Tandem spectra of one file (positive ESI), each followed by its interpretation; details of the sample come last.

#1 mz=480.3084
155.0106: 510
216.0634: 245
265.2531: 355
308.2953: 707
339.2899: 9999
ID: Fragments are those of a lysophosphatidylethanolamine. Mass fits LPE 18:1, C23H46NO7P, as [M+H]+.
Peak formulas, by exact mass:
- 339.2899 = C21H39O3+
- 308.2953 = C20H38NO+
- 155.0106 = C3H8O5P+

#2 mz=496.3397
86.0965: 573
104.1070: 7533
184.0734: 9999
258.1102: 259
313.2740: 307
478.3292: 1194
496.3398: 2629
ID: Fragments are those of a lysophosphatidylcholine. Mass fits LPC 16:0, C24H50NO7P, as [M+H]+.
Peak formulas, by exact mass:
- 496.3398 = C24H51NO7P+ precursor
- 478.3292 = C24H49NO6P+ (H2O lost)
- 184.0734 = C5H15NO4P+
- 104.1070 = C5H14NO+
- 86.0965 = C5H12N+

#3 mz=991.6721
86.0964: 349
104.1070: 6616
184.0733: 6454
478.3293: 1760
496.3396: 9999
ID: Composition C48H101N2O14P2+; not identified further. Likely class: Glycerophospholipids. Estimated probability 0.98.
Peak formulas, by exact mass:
- 496.3396 = C24H51NO7P+
- 478.3293 = C24H49NO6P+
- 184.0733 = C5H15NO4P+
- 104.1070 = C5H14NO+

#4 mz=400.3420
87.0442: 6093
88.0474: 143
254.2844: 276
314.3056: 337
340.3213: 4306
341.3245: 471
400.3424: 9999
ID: Composition C23H46NO4+; not identified further. Estimated probability 0.99.
Peak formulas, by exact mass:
- 400.3424 = C23H46NO4+ precursor
- 340.3213 = C21H42NO2+ (C2H4O2 lost)
- 314.3056 = C19H40NO2+ (C4H6O2 lost)
- 254.2844 = C17H36N+
- 87.0442 = C4H7O2+

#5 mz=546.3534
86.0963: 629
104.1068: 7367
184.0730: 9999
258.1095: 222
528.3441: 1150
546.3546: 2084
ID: [M+H]+ of LPC 20:3, C28H52NO7P (rule-based lipid annotation). Double-bond position and branching are not determined.
Peak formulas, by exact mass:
- 546.3546 = C28H53NO7P+ precursor
- 528.3441 = C28H51NO6P+ (H2O lost)
- 184.0730 = C5H15NO4P+
- 104.1068 = C5H14NO+
- 86.0963 = C5H12N+
